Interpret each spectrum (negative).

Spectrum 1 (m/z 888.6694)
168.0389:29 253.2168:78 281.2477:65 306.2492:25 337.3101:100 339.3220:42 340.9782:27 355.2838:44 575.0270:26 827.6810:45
Assigned ions: 355.2838 C21H39O4-, 337.3101 C22H41O2-, 281.2477 C18H33O2-, 253.2168 C16H29O2-. Level 3: PC 40:1 | C48H94NO8P | [M+HCOO]-. Observed at 984 s. Energy setting: 40.

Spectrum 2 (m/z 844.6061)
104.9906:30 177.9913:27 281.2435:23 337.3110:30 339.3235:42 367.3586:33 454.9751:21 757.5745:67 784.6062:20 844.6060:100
Fragment formulas: 757.5745 C43H82O8P-, 337.3110 C22H41O2-. Fragments are those of a phosphatidylserine. Mass fits PS 40:1, C46H88NO10P, as [M-H]-. Sum composition; the individual chains are not resolved. Observed at 1377 s. Energy setting: 20.

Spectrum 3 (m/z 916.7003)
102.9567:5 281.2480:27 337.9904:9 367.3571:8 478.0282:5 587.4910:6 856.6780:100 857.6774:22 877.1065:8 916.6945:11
phosphatidylcholine; PC 18:1_24:0; C50H98NO8P; [M+HCOO]-. Observed at 1035 s. Energy setting: 20.

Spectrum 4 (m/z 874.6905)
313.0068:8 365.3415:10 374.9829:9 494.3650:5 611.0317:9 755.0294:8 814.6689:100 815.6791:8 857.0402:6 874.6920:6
Assigned ions: 814.6689 C47H93NO7P-, 365.3415 C24H45O2-. Composition C49H97NO9P-; not identified further. Class: Glycerophospholipids. Estimated probability 0.92. Observed at 1027 s. Energy setting: 20.

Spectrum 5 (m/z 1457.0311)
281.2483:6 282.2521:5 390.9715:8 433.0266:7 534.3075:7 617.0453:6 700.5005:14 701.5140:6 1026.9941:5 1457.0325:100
No confident match or formula. Observed at 1146 s. Energy setting: 40.

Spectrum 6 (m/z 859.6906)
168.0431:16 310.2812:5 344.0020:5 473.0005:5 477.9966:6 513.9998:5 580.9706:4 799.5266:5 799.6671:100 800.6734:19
Fragment formulas: 799.6671 C46H92N2O6P-, 168.0431 C4H11NO4P-. [M+HCOO]- of SM 42:1;O2, C47H95N2O6P (rule-based lipid annotation). Only the total of carbons and double bonds is known. Observed at 1021 s. Energy setting: 40.

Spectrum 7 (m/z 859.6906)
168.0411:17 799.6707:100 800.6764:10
[M+HCOO]- of SM 42:1;O2, C47H95N2O6P (rule-based lipid annotation). Observed at 982 s. Energy setting: 40.

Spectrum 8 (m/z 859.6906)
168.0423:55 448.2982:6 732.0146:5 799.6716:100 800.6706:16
[M+HCOO]- of SM 42:1;O2, C47H95N2O6P (rule-based lipid annotation). Sum composition; the individual chains are not resolved. Observed at 995 s. Energy setting: 40.

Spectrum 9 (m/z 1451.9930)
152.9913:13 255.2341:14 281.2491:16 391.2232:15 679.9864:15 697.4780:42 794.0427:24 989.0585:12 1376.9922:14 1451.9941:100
Unassigned. Observed at 1082 s. Energy setting: 40.

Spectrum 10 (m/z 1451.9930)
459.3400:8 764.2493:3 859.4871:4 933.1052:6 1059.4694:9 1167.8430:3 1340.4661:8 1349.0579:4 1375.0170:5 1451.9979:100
Unassigned. Observed at 1081 s. Energy setting: 20.

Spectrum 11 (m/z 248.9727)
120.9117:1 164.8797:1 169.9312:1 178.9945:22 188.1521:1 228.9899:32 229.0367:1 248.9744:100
No confident match or formula. Observed at 1251 s. Energy setting: 20.

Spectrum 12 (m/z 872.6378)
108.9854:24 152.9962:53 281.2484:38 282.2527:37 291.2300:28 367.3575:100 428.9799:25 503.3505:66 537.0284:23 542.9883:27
Fragments: 503.3505 C27H52O6P-, 367.3575 C24H47O2-. [M-H]- of PS 18:1_24:0, C48H92NO10P (rule-based lipid annotation). Observed at 1379 s. Energy setting: 40.

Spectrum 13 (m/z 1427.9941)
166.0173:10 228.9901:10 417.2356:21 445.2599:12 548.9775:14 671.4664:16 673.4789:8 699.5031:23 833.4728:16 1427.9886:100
Unassigned. Observed at 1135 s. Energy setting: 40.

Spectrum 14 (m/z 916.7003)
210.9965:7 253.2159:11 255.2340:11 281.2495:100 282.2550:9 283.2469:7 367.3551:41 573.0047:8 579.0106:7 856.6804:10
Assigned ions: 856.6804 C49H95NO8P-, 253.2159 C16H29O2-. PC 18:1_24:0, C50H98NO8P, [M+HCOO]-; phosphatidylcholine by its class-specific fragments. Double-bond positions are not determined. Observed at 1035 s. Energy setting: 40.

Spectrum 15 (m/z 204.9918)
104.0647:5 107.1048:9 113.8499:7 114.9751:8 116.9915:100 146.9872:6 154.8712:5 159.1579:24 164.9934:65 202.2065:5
Not annotated. Observed at 1115 s. Energy setting: 20.

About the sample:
Acquired on: Agilent 6560 Ion Mobility
Sample metadata: run type: pooled QC; method: negative mode, DDA, reversed phase lipidomics; chromatography: Reversed phase; Thermo Hypersil GOLD aQ (100 x 2.1mm,1.9um); material: Kidney
Project: Hypertonic stress promotes intracellular lipid accumulation via glutamine anaplerosis
